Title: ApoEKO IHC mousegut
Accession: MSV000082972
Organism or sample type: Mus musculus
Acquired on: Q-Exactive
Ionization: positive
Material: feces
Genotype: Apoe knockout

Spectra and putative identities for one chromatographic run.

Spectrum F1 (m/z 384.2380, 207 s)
95.086: 0.35 (C7H11+)
107.086: 0.75 (C8H11+)
121.102: 0.33 (C9H13+)
126.022: 0.57
149.097: 0.45 (C10H13O+)
159.117: 0.33 (C12H15+)
165.091: 0.71 (C10H13O2+)
167.107: 1.00 (C10H15O2+)
261.149: 0.32
267.175: 0.44 (C19H23O+)
285.185: 0.84 (C19H25O2+ loss of CH9NO4)
303.196: 0.73 (C19H27O3+ loss of CH7NO3)
331.191: 0.45 (C20H27O4+ loss of 2 H2O + NH3)
349.201: 0.43 (C20H29O5+ loss of H2O + NH3)
Assignment: C20H34NO6+; most likely C20H30O6 as [M+NH4]+. No structure assigned.

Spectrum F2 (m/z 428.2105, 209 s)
95.086: 0.02
109.101: 0.03
123.117: 0.04 (C9H15+)
126.022: 0.05 (C2H8NO3S+)
165.091: 1.00 (C10H13O2+)
166.095: 0.11
211.112: 0.06 (C15H15O+)
249.164: 0.02
267.175: 0.26 (C19H23O+)
268.178: 0.06
276.127: 0.08 (C12H22NO4S+)
313.180: 0.16 (C20H25O3+)
314.184: 0.04
329.157: 0.03
Assignment: The ion is C21H34NO6S+.

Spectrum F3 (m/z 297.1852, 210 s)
111.044: 0.10 (C6H7O2+)
113.060: 0.06 (C6H9O2+)
147.117: 0.07 (C11H15+)
167.086: 0.07 (C13H11+)
173.133: 0.15 (C13H17+)
181.102: 0.06 (C14H13+)
187.149: 0.05 (C14H19+)
197.133: 0.07 (C15H17+)
209.133: 1.00 (C16H17+ loss of C4H8O2)
210.136: 0.19
237.128: 0.08 (C17H17O+ loss of C3H8O)
251.180: 0.74 (C19H23+ loss of CH2O2)
252.183: 0.19
297.185: 0.58 (precursor)
Assignment: C20H25O2+; most likely C20H24O2 as [M+H]+. No structure assigned.
Possible structures for C20H24O2 [M+H]+ (probability): CC(C)c1ccc2c(c1)CCC1C3=C(CCC21C)C(=O)OC3, p=0.44; none of these, p=0.56

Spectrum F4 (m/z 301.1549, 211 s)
120.081: 0.02 (C8H10N+)
124.076: 0.03 (C7H10NO+)
147.117: 0.02 (C11H15+)
180.102: 0.15 (C10H14NO2+)
214.147: 0.03 (C14H18N2+•)
227.118: 0.02 (C14H15N2O+ loss of C3H6O2)
241.134: 0.03 (C15H17N2O+ loss of C2H4O2)
242.142: 0.04 (C15H18N2O+•)
255.211: 0.03
257.165: 0.02 (C16H21N2O+ loss of CO2)
259.144: 0.04 (C15H19N2O2+ loss of C2H2O)
273.160: 0.19 (C16H21N2O2+ loss of CO)
274.164: 0.04
301.155: 1.00 (precursor)
Assignment: The ion is C17H21N2O3+.

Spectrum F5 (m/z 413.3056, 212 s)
81.070: 1.00 (C6H9+)
93.070: 0.53 (C7H9+)
95.086: 0.84 (C7H11+)
105.070: 0.41 (C8H9+)
107.086: 0.60 (C8H11+)
109.102: 0.69 (C8H13+)
119.086: 0.42 (C9H11+)
121.102: 0.46 (C9H13+)
133.102: 0.71 (C10H13+)
145.102: 0.56 (C11H13+)
147.117: 0.48 (C11H15+)
159.117: 0.75 (C12H15+)
253.195: 0.50
395.295: 0.70 (C27H39O2+ loss of H2O)
Assignment: Level 3: related to the [M+H-H2O]+ ion of 9-acetyl-17-hydroxy-10,14-dimethyl-20-oxahexacyclo[11.9.0.0<2,10>.0<4,9>.0<14, 19>.0<19,21>]docosane, CC(=O)C12CCCCC1CC1C3CC4OC45CC(O)CCC5(C)C3CCC12C, with +C2H4O (+44.0262 Da). 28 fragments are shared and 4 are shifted. That gives C27H41O3+. The link is tentative.

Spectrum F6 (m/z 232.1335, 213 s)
134.061: 0.04
162.092: 0.03
175.100: 0.03
176.108: 0.11 (C11H14NO+ loss of C3H4O)
189.116: 0.06
204.139: 1.00 (C13H18NO+ loss of CO)
205.142: 0.15
219.072: 0.06
232.133: 0.14 (precursor)
Assignment: The ion is C14H18NO2+.

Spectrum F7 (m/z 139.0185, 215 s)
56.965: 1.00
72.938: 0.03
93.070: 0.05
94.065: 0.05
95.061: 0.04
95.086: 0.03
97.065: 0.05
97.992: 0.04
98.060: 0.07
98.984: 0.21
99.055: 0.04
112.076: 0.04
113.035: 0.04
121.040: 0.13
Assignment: No annotation.

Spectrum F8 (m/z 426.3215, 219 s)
95.086: 0.06 (C7H11+)
123.056: 0.08
145.102: 0.06 (C11H13+)
159.117: 0.08 (C12H15+)
165.091: 0.10
213.164: 0.09 (C16H21+)
245.154: 0.06
319.243: 0.06
329.158: 0.08
337.253: 0.08 (C24H33O+ loss of H11NO4)
355.264: 1.00 (C24H35O2+ loss of H9NO3)
356.267: 0.28
373.274: 0.29 (C24H37O3+ loss of 2 H2O + NH3)
374.278: 0.09
Assignment: C24H40O5, seen as [M+NH4]+. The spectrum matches cholic acid, CC(CCC(=O)O)C1CCC2C3C(O)CC4CC(O)CCC4(C)C3CC(O)C12C (MSI level 2). Compound class: Steroids and steroid derivatives.

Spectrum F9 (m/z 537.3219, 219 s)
60.081: 0.24 (C3H10N+)
81.070: 0.09 (C6H9+)
85.029: 1.00 (C4H5O2+)
95.086: 0.10 (C7H11+)
109.101: 0.08 (C8H13+)
126.022: 0.59 (C2H8NO3S+)
144.102: 0.19 (C7H14NO2+)
205.196: 0.07 (C15H25+)
287.222: 0.18 (C16H31O4+)
358.205: 0.07 (C18H32NO4S+)
411.322: 0.07 (C23H43N2O4+)
412.306: 0.33 (C23H42NO5+)
413.309: 0.11
537.323: 0.47 (precursor)
Assignment: C25H49N2O8S+; most likely C25H48N2O8S as [M+H]+. No structure assigned.
Possible structures for C25H48N2O8S [M+H]+ (probability): C[N+](C)(C)CC(CC(=O)[O-])OC(=O)CCCCCCCCCCCCCCC(=O)NCCS(=O)(=O)O (in silico), p=0.21; none of these, p=0.79

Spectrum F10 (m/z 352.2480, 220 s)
81.070: 0.15 (C6H9+)
93.070: 0.10 (C7H9+)
95.086: 0.16 (C7H11+)
107.086: 0.12 (C8H11+)
145.102: 0.11 (C11H13+)
147.117: 0.17 (C11H15+)
157.101: 0.13 (C12H13+)
193.123: 0.14 (C12H17O2+)
229.195: 0.13 (C17H25+)
253.195: 0.21 (C19H25+ loss of CH9NO4)
271.206: 0.33 (C19H27O+ loss of CH7NO3)
289.217: 1.00 (C19H29O2+ loss of CH5NO2)
290.220: 0.26
299.201: 0.11 (C20H27O2+ loss of 2 H2O + NH3)
Assignment: C20H34NO4+; most likely C20H30O4 as [M+NH4]+. No structure assigned.

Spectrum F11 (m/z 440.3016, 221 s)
95.086: 0.12 (C7H11+)
107.086: 0.10 (C8H11+)
159.117: 0.10 (C12H15+)
243.138: 0.13
333.222: 0.14
351.232: 0.58 (C24H31O2+ loss of H11NO4)
352.236: 0.17
353.248: 0.15
369.243: 1.00 (C24H33O3+ loss of H9NO3)
370.246: 0.33
371.259: 0.14
387.254: 0.57 (C24H35O4+ loss of 2 H2O + NH3)
388.257: 0.18
389.270: 0.10
Assignment: C24H42NO6+; most likely C24H38O6 as [M+NH4]+. No structure assigned. Class: Steroids and steroid derivatives.
Possible structures for C24H38O6 [M+NH4]+ (probability): CC(CCC(=O)O)C1CCC2C3C(=O)C(O)C4CC(O)CCC4(C)C3CC(O)C12C, p=0.08; CC(CCC(=O)O)C1CCC2C3C(O)CC4CC(O)CCC4(C)C3C(O)C(=O)C12C, p=0.05; none of these, p=0.87

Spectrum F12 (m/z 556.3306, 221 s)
81.070: 0.23 (C6H9+)
95.086: 0.35 (C7H11+)
109.102: 0.28 (C8H13+)
126.022: 1.00 (C2H8NO3S+)
145.102: 0.23 (C11H13+)
159.117: 0.34 (C12H15+)
161.133: 0.28 (C12H17+)
253.195: 0.39 (C19H25+)
269.190: 0.36 (C19H25O+)
349.289: 0.22 (C26H37+)
377.284: 0.50 (C27H37O+)
395.295: 0.37 (C27H39O2+)
502.299: 0.34 (C29H44NO4S+ loss of 3 H2O)
520.311: 0.34 (C29H46NO5S+ loss of 2 H2O)
Assignment: C29H50NO7S+; most likely C29H49NO7S as [M+H]+. No structure assigned. Class: Steroids and steroid derivatives.

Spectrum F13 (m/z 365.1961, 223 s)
233.118: 0.17 (C14H17O3+)
255.175: 0.27 (C18H23O+)
257.190: 0.21 (C18H25O+)
267.175: 0.33 (C19H23O+ loss of CH6O5)
273.185: 0.24 (C18H25O2+ loss of C2H4O4)
277.144: 0.16 (C16H21O4+ loss of C4H8O2)
283.170: 0.30 (C19H23O2+ loss of CH6O4)
285.185: 0.24 (C19H25O2+ loss of CH4O4)
301.180: 0.31 (C19H25O3+ loss of CH2O2 + H2O)
303.196: 0.20 (C19H27O3+ loss of CH2O3)
329.175: 0.22 (C20H25O4+ loss of 2 H2O)
331.191: 0.18
347.186: 1.00 (C20H27O5+ loss of H2O)
348.189: 0.27
Assignment: C20H29O6+; most likely C20H28O6 as [M+H]+. No structure assigned.

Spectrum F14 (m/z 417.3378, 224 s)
81.070: 0.35 (C6H9+)
93.070: 0.22 (C7H9+)
95.086: 0.31 (C7H11+)
107.086: 0.31 (C8H11+)
109.102: 0.36 (C8H13+)
119.086: 0.21 (C9H11+)
121.102: 0.24 (C9H13+)
145.102: 0.36 (C11H13+)
147.117: 0.22 (C11H15+)
159.117: 0.35 (C12H15+)
255.211: 0.24 (C19H27+)
381.316: 0.69 (C27H41O+ loss of 2 H2O)
399.326: 1.00 (C27H43O2+ loss of H2O)
400.330: 0.31
Assignment: The ion is C27H45O3+. Class: Steroids and steroid derivatives.

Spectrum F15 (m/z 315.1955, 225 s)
95.086: 0.11 (C7H11+)
149.096: 0.09 (C10H13O+)
175.112: 0.11 (C12H15O+)
191.107: 0.91 (C12H15O2+)
195.118: 0.26 (C15H15+)
251.180: 0.53 (C19H23+ loss of CH2O2 + H2O)
252.183: 0.13
253.195: 0.11 (C19H25+ loss of CH2O3)
269.190: 1.00 (C19H25O+ loss of CH2O2)
270.194: 0.22
271.206: 0.09 (C19H27O+ loss of CO2)
297.185: 0.15 (C20H25O2+ loss of H2O)
297.222: 0.12
315.196: 0.26 (precursor)
Assignment: The ion is C20H27O3+.
Possible structures for C20H28O4 [M+H-H2O]+ (probability): CC(C)(O)c1ccc2c(c1)C(O)CC1C(C)(C(=O)O)CCCC21C, p=0.16; none of these, p=0.84

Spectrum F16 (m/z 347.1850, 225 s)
93.070: 0.10 (C7H9+)
107.086: 0.16 (C8H11+)
109.102: 0.15 (C8H13+)
155.107: 0.10 (C9H15O2+)
171.117: 0.12 (C13H15+)
173.118: 0.30 (C9H17O3+)
237.164: 0.27 (C18H21+)
255.175: 0.38 (C18H23O+ loss of C2H4O4)
257.190: 0.42 (C18H25O+ loss of C2H2O4)
283.170: 0.12 (C19H23O2+ loss of CH2O2 + H2O)
285.185: 0.09 (C19H25O2+ loss of CH2O3)
301.180: 1.00 (C19H25O3+ loss of CH2O2)
302.184: 0.23
347.186: 0.10 (precursor)
Assignment: The ion is C20H27O5+.

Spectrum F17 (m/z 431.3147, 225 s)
81.070: 0.25 (C6H9+)
95.086: 0.37 (C7H11+)
107.086: 0.22 (C8H11+)
121.102: 0.21 (C9H13+)
133.102: 0.22 (C10H13+)
145.102: 0.26 (C11H13+)
147.117: 0.24 (C11H15+)
159.117: 0.52 (C12H15+)
161.133: 0.26 (C12H17+)
173.133: 0.22 (C13H17+)
213.164: 0.21 (C16H21+)
355.264: 0.56 (C24H35O2+ loss of C3H8O2)
413.305: 1.00 (C27H41O3+ loss of H2O)
414.309: 0.33
Assignment: The ion is C27H43O4+. Class: Steroids and steroid derivatives.

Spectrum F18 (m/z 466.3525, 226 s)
81.070: 0.11 (C6H9+)
95.086: 0.15 (C7H11+)
107.086: 0.13 (C8H11+)
145.102: 0.13 (C11H13+)
159.117: 0.16 (C12H15+)
213.164: 0.14 (C16H21+)
287.139: 0.13
299.140: 0.15
343.129: 0.13
408.192: 0.30
413.306: 1.00 (C27H41O3+ loss of 2 H2O + NH3)
414.309: 0.34
431.316: 0.27 (C27H43O4+ loss of H2O + NH3)
432.320: 0.11
Assignment: C27H48NO5+; most likely C27H44O5 as [M+NH4]+. No structure assigned. Class: Steroids and steroid derivatives.
Possible structures for C27H44O5 [M+NH4]+ (probability): CC(=CCCC(C)C1CCC2C3C(O)CC4CC(O)CCC4(C)C3CC(O)C12C)C(=O)O, p=0.15; CC(CCC(O)C(C)C(=O)O)C1CCC2C3C(O)C=C4CC(O)CCC4(C)C3CCC12C, p=0.07; none of these, p=0.78

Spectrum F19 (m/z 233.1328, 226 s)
91.054: 0.54 (C7H7+)
92.058: 0.04
105.070: 0.29 (C8H9+)
117.070: 0.22 (C9H9+)
129.070: 0.03 (C10H9+)
155.086: 0.10 (C12H11+ loss of C6H6)
178.078: 0.04
191.086: 0.16 (C15H11+ loss of C3H6)
203.087: 0.02 (C16H11+ loss of C2H6)
204.094: 0.05
205.102: 0.11 (C16H13+ loss of C2H4)
218.109: 0.16 (C17H14+•)
219.113: 0.03
233.133: 1.00 (precursor)
Assignment: The ion is C18H17+.

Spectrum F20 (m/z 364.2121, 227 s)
95.086: 0.06 (C7H11+)
126.022: 0.08
189.092: 0.04 (C12H13O2+)
227.107: 0.08
237.164: 0.30 (C18H21+)
238.167: 0.05
250.112: 0.04
267.175: 0.05 (C19H23O+ loss of CH7NO4)
283.170: 1.00 (C19H23O2+ loss of CH7NO3)
284.173: 0.21
301.180: 0.07 (C19H25O3+ loss of CH5NO2)
329.175: 0.27 (C20H25O4+ loss of H2O + NH3)
330.179: 0.07
347.186: 0.07 (C20H27O5+ loss of NH3)
Assignment: C20H30NO5+; most likely C20H26O5 as [M+NH4]+. No structure assigned. Class: Prenol lipids.
Possible structures for C20H26O5 [M+NH4]+ (probability): CC(C(=O)O)c1ccc2c(c1)C(O)CC1C(C)(C(=O)O)CCCC21C (in silico), p=0.08; CC(CO)c1ccc2c(c1)C(=O)CC1C(C)(C(=O)O)CCC(O)C21C, p=0.05; none of these, p=0.87

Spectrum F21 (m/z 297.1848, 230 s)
81.070: 0.08 (C6H9+)
111.044: 0.08 (C6H7O2+)
131.086: 0.07 (C10H11+)
145.102: 0.09 (C11H13+)
147.117: 0.09 (C11H15+)
167.086: 0.08 (C13H11+)
173.133: 0.18 (C13H17+)
197.133: 0.07 (C15H17+)
209.133: 1.00 (C16H17+ loss of C4H8O2)
210.136: 0.20
237.128: 0.07 (C17H17O+ loss of C3H8O)
251.180: 0.64 (C19H23+ loss of CH2O2)
252.183: 0.13
297.185: 0.49 (precursor)
Assignment: The ion is C20H25O2+.

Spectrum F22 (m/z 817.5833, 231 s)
81.070: 0.10 (C6H9+)
135.117: 0.08 (C10H15+)
145.102: 0.07 (C11H13+)
147.117: 0.10 (C11H15+)
159.117: 0.24 (C12H15+)
161.133: 0.14 (C12H17+)
173.133: 0.09 (C13H17+)
199.149: 0.06 (C15H19+)
213.164: 0.07 (C16H21+)
337.253: 0.15 (C24H33O+)
355.263: 1.00 (C24H35O2+)
356.267: 0.26
373.274: 0.42 (C24H37O3+)
374.277: 0.11
Assignment: The ion is C48H81O10+. Class: Steroids and steroid derivatives.
Possible structures for C24H40O5 [2M+H]+ (probability): Muricholic acid, CC(CCC(=O)O)C1CCC2C3C(O)C(O)C4CC(O)CCC4(C)C3CCC12C, p=0.30; none of these, p=0.70

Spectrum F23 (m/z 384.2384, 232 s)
93.070: 0.14 (C7H9+)
95.086: 0.16 (C7H11+)
107.086: 0.62 (C8H11+)
121.102: 0.19 (C9H13+)
149.096: 0.66 (C10H13O+)
167.107: 1.00 (C10H15O2+)
171.117: 0.27 (C13H15+)
257.190: 0.62 (C18H25O+)
285.185: 0.33 (C19H25O2+ loss of CH9NO4)
303.196: 0.42 (C19H27O3+ loss of CH7NO3)
321.206: 0.34 (C19H29O4+ loss of CH5NO2)
331.191: 0.16 (C20H27O4+ loss of 2 H2O + NH3)
331.227: 0.20
349.201: 0.17 (C20H29O5+ loss of H2O + NH3)
Assignment: C20H34NO6+; most likely C20H30O6 as [M+NH4]+. No structure assigned.

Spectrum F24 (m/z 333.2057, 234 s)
60.045: 0.87
81.070: 0.73 (C6H9+)
95.086: 0.87 (C7H11+)
107.086: 0.40 (C8H11+)
109.102: 0.39 (C8H13+)
121.102: 0.37 (C9H13+)
133.102: 0.40 (C10H13+)
159.117: 0.41 (C12H15+)
269.190: 0.80 (C19H25O+ loss of CH2O2 + H2O)
279.232: 0.57
287.201: 0.79 (C19H27O2+ loss of CH2O2)
302.163: 0.46
315.196: 0.77 (C20H27O3+ loss of H2O)
333.207: 1.00 (precursor)
Assignment: The ion is C20H29O4+.

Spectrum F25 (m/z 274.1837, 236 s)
67.055: 0.12 (C5H7+)
81.070: 0.44 (C6H9+)
95.086: 0.43 (C7H11+)
105.070: 0.11 (C8H9+)
119.086: 0.17 (C9H11+)
121.102: 0.10 (C9H13+)
133.102: 0.13 (C10H13+)
135.117: 0.20 (C10H15+)
137.133: 1.00 (C10H17+)
138.136: 0.11
161.133: 0.51 (C12H17+)
179.144: 0.40 (C12H19O+ loss of C2H9NOS)
200.202: 0.10 (C12H26NO+ loss of C2H2OS)
257.157: 0.16 (C14H25O2S+ loss of NH3)
Assignment: The ion is C14H28NO2S+.

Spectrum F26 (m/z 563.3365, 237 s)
60.081: 0.38 (C3H10N+)
81.070: 0.16 (C6H9+)
85.029: 1.00 (C4H5O2+)
93.070: 0.13 (C7H9+)
95.086: 0.14 (C7H11+)
107.086: 0.12 (C8H11+)
121.102: 0.32 (C9H13+)
126.022: 0.90 (C2H8NO3S+)
135.117: 0.26 (C10H15+)
144.102: 0.30 (C7H14NO2+)
277.216: 0.21 (C18H29O2+)
413.305: 0.13
438.321: 0.37 (C25H44NO5+)
563.337: 0.54 (precursor)
Assignment: C27H51N2O8S+; most likely C27H50N2O8S as [M+H]+. No structure assigned.
Possible structures for C27H50N2O8S [M+H]+ (probability): C[N+](C)(C)CC(CC(=O)[O-])OC(=O)CCCCCCCC=CCCCCCCCC(=O)NCCS(=O)(=O)O (in silico), p=0.19; none of these, p=0.81

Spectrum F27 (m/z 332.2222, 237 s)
60.045: 0.25
81.070: 0.06 (C6H9+)
95.086: 0.07 (C7H11+)
107.086: 0.07 (C8H11+)
149.096: 0.11 (C10H13O+)
195.118: 0.15
251.180: 0.46 (C19H23+ loss of CH7NO3)
252.183: 0.09
269.190: 1.00 (C19H25O+ loss of CH5NO2)
270.194: 0.21
297.185: 0.15 (C20H25O2+ loss of H2O + NH3)
299.165: 0.08
315.196: 0.53 (C20H27O3+ loss of NH3)
316.199: 0.12
Assignment: The ion is C20H30NO3+.

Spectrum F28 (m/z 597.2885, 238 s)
126.022: 0.53 (C2H8NO3S+)
135.117: 0.07 (C10H15+)
147.117: 0.06 (C11H15+)
149.133: 0.10 (C11H17+)
161.133: 0.10 (C12H17+)
175.149: 0.11 (C13H19+)
201.165: 0.19 (C15H21+)
208.064: 0.15 (C7H14NO4S+)
215.180: 0.14 (C16H23+)
321.258: 0.08
339.269: 0.14 (C24H35O+)
464.283: 1.00
465.287: 0.31
482.295: 0.09
Assignment: Taurochenodeoxycholic acid 3-sulfate, CC(CCC(=O)NCCS(=O)(=O)O)C1CCC2C3C(O)CC4CC(OS(=O)(=O)O)CCC4(C)C3CCC12C or a close isomer (C26H45NO9S2, [M+NH4]+).
Possible structures for C26H45NO9S2 [M+NH4]+ (probability): Taurochenodeoxycholic acid 3-sulfate, CC(CCC(=O)NCCS(=O)(=O)O)C1CCC2C3C(O)CC4CC(OS(=O)(=O)O)CCC4(C)C3CCC12C, p=0.38; Taurochenodeoxycholic acid 7-sulfate, CC(CCC(=O)NCCS(=O)(=O)O)C1CCC2C3C(OS(=O)(=O)O)CC4CC(O)CCC4(C)C3CCC12C, p=0.12; taurodeoxycholic acid 3-sulfate, CC(CCC(=O)NCCS(=O)(=O)O)C1CCC2C3CCC4CC(OS(=O)(=O)O)CCC4(C)C3CC(O)C12C, p=0.09; none of these, p=0.41

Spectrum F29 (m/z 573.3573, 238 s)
95.086: 0.25 (C7H11+)
109.101: 0.20 (C8H13+)
126.022: 0.37 (C2H8NO3S+)
145.102: 0.33 (C11H13+)
157.102: 0.18 (C12H13+)
159.117: 0.39 (C12H15+)
253.196: 0.26 (C19H25+)
267.211: 0.73 (C20H27+)
349.289: 0.27
377.284: 0.49
502.299: 1.00 (C29H44NO4S+ loss of H9NO3)
503.303: 0.35
520.311: 0.66 (C29H46NO5S+ loss of 2 H2O + NH3)
521.315: 0.22
Assignment: C29H53N2O7S+; most likely C29H49NO7S as [M+NH4]+. No structure assigned. Class: Steroids and steroid derivatives.

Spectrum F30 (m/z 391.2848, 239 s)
81.070: 0.26 (C6H9+)
95.086: 0.20 (C7H11+)
105.070: 0.33 (C8H9+)
107.086: 0.18 (C8H11+)
133.102: 0.32 (C10H13+)
145.102: 0.23 (C11H13+)
147.117: 0.24 (C11H15+)
159.117: 0.76 (C12H15+)
161.133: 0.25 (C12H17+)
173.133: 0.21 (C13H17+)
337.253: 0.23 (C24H33O+ loss of 3 H2O)
355.263: 1.00 (C24H35O2+ loss of 2 H2O)
356.267: 0.32
373.274: 0.36 (C24H37O3+ loss of H2O)
Assignment: The ion is C24H39O4+. Class: Steroids and steroid derivatives.

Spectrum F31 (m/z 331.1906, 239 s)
60.045: 0.22
109.101: 0.25 (C8H13+)
147.117: 0.25 (C11H15+)
157.101: 0.24 (C12H13+)
193.123: 0.25 (C12H17O2+)
203.107: 0.34 (C13H15O2+)
239.180: 0.25 (C18H23+ loss of C2H4O4)
251.180: 0.44 (C19H23+ loss of CH4O4)
267.175: 0.29 (C19H23O+ loss of CH2O2 + H2O)
269.190: 1.00 (C19H25O+ loss of CH2O3)
285.185: 0.41 (C19H25O2+ loss of CH2O2)
297.185: 0.16
315.196: 0.62
331.191: 0.29 (precursor)
Assignment: The ion is C20H27O4+.

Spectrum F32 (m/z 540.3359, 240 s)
56.050: 0.13 (C3H6N+)
81.070: 0.06 (C6H9+)
95.086: 0.08 (C7H11+)
104.053: 0.46 (C4H10NS+)
107.086: 0.05 (C8H11+)
109.101: 0.06 (C8H13+)
126.022: 0.10 (C2H8NO3S+)
133.032: 0.26 (C5H9O2S+)
145.102: 0.06 (C11H13+)
150.059: 1.00 (C5H12NO2S+)
159.117: 0.08 (C12H15+)
161.133: 0.06 (C12H17+)
337.253: 0.09
504.314: 0.08 (C29H46NO4S+ loss of 2 H2O)
Assignment: C29H50NO6S+; most likely C29H49NO6S as [M+H]+. No structure assigned. Class: Steroids and steroid derivatives.

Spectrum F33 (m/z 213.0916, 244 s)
91.054: 0.10 (C7H7+)
103.054: 0.06 (C8H7+)
107.049: 0.38 (C7H7O+)
108.053: 0.03
109.029: 0.03
121.029: 0.08 (C7H5O2+ loss of C7H8)
129.070: 0.02
135.045: 1.00 (C8H7O2+ loss of C6H6)
136.048: 0.10
141.001: 0.02
167.086: 0.08 (C13H11+ loss of CH2O2)
177.070: 0.02
195.081: 0.05 (C14H11O+ loss of H2O)
213.092: 0.86 (precursor)
Assignment: The ion is C14H13O2+.
